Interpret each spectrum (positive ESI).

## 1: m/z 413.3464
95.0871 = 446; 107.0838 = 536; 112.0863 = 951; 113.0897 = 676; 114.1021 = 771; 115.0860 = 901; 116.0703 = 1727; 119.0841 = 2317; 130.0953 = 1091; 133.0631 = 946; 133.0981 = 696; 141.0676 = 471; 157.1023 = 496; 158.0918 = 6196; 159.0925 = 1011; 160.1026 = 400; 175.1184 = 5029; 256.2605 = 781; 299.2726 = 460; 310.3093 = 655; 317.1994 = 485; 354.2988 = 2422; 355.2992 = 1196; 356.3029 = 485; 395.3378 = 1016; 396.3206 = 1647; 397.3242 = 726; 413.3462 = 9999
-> Formula C22H44N4O3, ion [M+H]+. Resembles C16:0 N-Acyl Arginine (CCCCCCCCCCCCCCCC(=O)NC(CCCN=C(N)N)C(=O)O) but not peak for peak; possibly an isomer. Chain isomers are possible. Eluted at 6.4 min.
Assigned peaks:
95.0871 C7H11+
112.0863 C5H10N3+
114.1021 C5H12N3+
115.0860 C5H11N2O+
116.0703 C5H10NO2+
133.0981 C5H13N2O2+
141.0676 C6H9N2O2+
157.1023 C12H13+
158.0918 C6H12N3O2+
175.1184 C6H15N4O2+
310.3093 C20H40NO+
354.2988 C21H40NO3+ loss of CH5N3
355.2992 C20H39N2O3+ loss of C2H6N2
395.3378 C22H43N4O2+ loss of H2O
396.3206 C22H42N3O3+ loss of NH3
413.3462 C22H45N4O3+ (precursor)

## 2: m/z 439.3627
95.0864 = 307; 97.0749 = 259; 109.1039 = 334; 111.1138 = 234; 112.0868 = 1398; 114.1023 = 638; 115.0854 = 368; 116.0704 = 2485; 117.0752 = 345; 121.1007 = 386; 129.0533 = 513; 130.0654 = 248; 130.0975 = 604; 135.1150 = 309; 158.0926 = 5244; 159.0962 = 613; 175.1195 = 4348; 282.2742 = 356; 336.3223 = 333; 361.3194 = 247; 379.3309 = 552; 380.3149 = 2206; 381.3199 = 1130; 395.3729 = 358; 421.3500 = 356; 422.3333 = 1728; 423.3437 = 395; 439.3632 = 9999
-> C24H47N4O3+; most likely C24H46N4O3 as [M+H]+. No structure assigned. Eluted at 6.6 min.
Assigned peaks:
95.0864 C7H11+
97.0749 C5H9N2+
112.0868 C5H10N3+
114.1023 C5H12N3+
115.0854 C5H11N2O+
116.0704 C5H10NO2+
121.1007 C9H13+
130.0654 C9H8N+
130.0975 C5H12N3O+
158.0926 C6H12N3O2+
175.1195 C6H15N4O2+
361.3194 C18H41N4O3+ loss of C6H6
379.3309 C23H43N2O2+ loss of CH4N2O
380.3149 C23H42NO3+ loss of CH5N3
381.3199 C21H41N4O2+ loss of C3H6O
395.3729 C23H47N4O+ loss of CO2
421.3500 C24H45N4O2+ loss of H2O
422.3333 C24H44N3O3+ loss of NH3
439.3632 C24H47N4O3+ (precursor)

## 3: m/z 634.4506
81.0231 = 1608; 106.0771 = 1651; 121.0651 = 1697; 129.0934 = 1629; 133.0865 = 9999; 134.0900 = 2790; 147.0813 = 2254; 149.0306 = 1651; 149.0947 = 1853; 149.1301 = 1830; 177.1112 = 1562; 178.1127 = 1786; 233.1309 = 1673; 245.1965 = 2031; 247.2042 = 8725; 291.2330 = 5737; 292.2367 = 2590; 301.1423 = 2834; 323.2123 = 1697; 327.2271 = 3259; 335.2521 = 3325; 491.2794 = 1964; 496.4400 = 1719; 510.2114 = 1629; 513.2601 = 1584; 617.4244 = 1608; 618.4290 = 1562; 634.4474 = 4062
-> Composition C33H64NO10+; not identified further. Eluted at 7.2 min.
Assigned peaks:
121.0651 C8H9O+
133.0865 C6H13O3+
147.0813 C10H11O+
149.0947 C10H13O+
177.1112 C8H17O4+
233.1309 C18H17+
247.2042 C17H27O+
291.2330 C19H31O2+
301.1423 C18H21O4+
496.4400 C30H58NO4+
617.4244 C33H61O10+ loss of NH3
618.4290 C32H60NO10+ loss of CH4
634.4474 C33H64NO10+ (precursor)

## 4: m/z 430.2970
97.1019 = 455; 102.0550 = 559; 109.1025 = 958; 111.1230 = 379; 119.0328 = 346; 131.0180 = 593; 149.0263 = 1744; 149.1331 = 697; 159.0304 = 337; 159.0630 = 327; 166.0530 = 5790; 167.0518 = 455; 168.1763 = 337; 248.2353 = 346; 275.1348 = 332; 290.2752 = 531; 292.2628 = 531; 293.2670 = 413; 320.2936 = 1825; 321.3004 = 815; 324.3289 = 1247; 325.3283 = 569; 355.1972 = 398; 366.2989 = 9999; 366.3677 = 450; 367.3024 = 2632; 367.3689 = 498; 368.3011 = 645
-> C23H44NO4S+; most likely C23H43NO4S as [M+H]+. No structure assigned. Class: Carboxylic acids and derivatives. Eluted at 7.2 min.
Assigned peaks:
97.1019 C7H13+
102.0550 C4H8NO2+
109.1025 C8H13+
131.0180 C5H7O2S+
149.0263 C5H9O3S+
149.1331 C11H17+
166.0530 C5H12NO3S+
167.0518 C9H11OS+
292.2628 C19H34NO+
320.2936 C21H38NO+
324.3289 C21H42NO+
366.2989 C22H40NO3+ loss of CH4OS
368.3011 C22H42NOS+ loss of CH2O3

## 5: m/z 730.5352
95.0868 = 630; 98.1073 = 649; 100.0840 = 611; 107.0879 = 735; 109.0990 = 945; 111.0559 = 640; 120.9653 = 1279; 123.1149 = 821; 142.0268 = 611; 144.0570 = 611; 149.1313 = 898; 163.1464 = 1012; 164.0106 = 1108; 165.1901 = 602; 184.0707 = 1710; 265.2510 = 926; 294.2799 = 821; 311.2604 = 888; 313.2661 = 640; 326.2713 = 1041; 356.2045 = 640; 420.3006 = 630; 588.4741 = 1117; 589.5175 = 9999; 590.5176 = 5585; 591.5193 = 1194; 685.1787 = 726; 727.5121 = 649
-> Composition C40H77NO8P+; not identified further. Class: Glycerophospholipids. Eluted at 8.4 min.
Assigned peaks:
95.0868 C7H11+
142.0268 C2H9NO4P+
149.1313 C11H17+
163.1464 C12H19+
164.0106 C4H7NO4P+
265.2510 C18H33O+
294.2799 C19H36NO+
311.2604 C19H35O3+
326.2713 C19H36NO3+
588.4741 C33H67NO5P+
589.5175 C38H69O4+
590.5176 C37H68NO4+

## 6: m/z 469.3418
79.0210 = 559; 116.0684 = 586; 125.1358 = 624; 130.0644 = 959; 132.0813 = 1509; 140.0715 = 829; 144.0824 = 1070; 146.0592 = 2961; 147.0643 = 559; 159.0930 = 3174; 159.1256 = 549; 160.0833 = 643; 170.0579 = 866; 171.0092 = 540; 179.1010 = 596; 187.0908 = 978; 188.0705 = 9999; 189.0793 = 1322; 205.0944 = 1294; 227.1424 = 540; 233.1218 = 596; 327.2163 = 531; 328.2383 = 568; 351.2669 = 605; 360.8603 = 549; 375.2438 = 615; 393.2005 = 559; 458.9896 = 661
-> [M+H]+ of C29H44N2O3. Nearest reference: FA 18:1 amide of tryptophan; the fit is partial. Class: N-acyl amide. Eluted at 8.4 min.
Assigned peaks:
130.0644 C9H8N+
132.0813 C9H10N+
144.0824 C10H10N+
146.0592 C9H8NO+
159.0930 C10H11N2+
188.0705 C11H10NO2+

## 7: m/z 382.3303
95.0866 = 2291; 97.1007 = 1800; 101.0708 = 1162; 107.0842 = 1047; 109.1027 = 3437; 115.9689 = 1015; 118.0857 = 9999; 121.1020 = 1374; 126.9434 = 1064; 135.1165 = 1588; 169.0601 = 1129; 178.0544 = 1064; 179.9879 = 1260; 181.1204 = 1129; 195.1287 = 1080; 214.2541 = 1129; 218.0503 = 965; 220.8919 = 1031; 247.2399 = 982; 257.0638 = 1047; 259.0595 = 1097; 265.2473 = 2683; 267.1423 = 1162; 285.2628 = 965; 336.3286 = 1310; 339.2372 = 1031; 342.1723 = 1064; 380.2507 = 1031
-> Composition C23H44NO3+; not identified further. Class: Carboxylic acids and derivatives. Eluted at 8.4 min.
Assigned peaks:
95.0866 C7H11+
97.1007 C7H13+
107.0842 C8H11+
109.1027 C8H13+
118.0857 C5H12NO2+
121.1020 C9H13+
135.1165 C10H15+
181.1204 C11H17O2+
214.2541 C14H32N+
247.2399 C18H31+
336.3286 C22H42NO+ loss of CH2O2

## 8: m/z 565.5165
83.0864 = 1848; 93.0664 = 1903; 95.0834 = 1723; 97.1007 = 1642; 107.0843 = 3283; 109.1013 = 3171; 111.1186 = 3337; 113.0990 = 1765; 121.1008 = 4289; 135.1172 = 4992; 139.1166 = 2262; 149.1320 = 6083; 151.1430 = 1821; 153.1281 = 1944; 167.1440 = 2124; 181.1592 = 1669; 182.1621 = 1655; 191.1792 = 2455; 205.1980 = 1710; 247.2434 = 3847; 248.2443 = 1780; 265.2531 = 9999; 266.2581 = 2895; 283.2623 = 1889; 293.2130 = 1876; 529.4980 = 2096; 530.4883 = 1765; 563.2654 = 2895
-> Composition C36H69O4+; not identified further. Eluted at 8.7 min.
Assigned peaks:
83.0864 C6H11+
97.1007 C7H13+
107.0843 C8H11+
109.1013 C8H13+
111.1186 C8H15+
121.1008 C9H13+
135.1172 C10H15+
149.1320 C11H17+
153.1281 C10H17O+
167.1440 C11H19O+
181.1592 C12H21O+
191.1792 C14H23+
247.2434 C18H31+
265.2531 C18H33O+
283.2623 C18H35O2+
293.2130 C18H29O3+
529.4980 C36H65O2+ loss of 2 H2O

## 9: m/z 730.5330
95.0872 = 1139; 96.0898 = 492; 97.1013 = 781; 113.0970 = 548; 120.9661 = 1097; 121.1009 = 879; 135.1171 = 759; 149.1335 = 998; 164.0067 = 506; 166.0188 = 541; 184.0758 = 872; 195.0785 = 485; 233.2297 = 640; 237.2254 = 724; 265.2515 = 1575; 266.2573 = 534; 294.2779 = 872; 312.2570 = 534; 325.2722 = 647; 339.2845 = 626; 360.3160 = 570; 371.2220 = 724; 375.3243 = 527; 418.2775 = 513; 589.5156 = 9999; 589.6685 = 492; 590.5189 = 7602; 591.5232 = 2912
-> Composition C40H77NO8P+; not identified further. Class: Glycerophospholipids. Eluted at 8.9 min.
Assigned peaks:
95.0872 C7H11+
97.1013 C7H13+
113.0970 C7H13O+
121.1009 C9H13+
135.1171 C10H15+
149.1335 C11H17+
184.0758 C12H10NO+
265.2515 C18H33O+
294.2779 C19H36NO+
325.2722 C20H37O3+
375.3243 C25H43O2+
589.5156 C38H69O4+

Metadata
Source given for the study: environmental samples
MS platform: maXis
Preparation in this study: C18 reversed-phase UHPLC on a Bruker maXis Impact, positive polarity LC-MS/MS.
Setting: cave
Material: bacterial isolate
Study: Cave Bacteria Metabolic Profiling
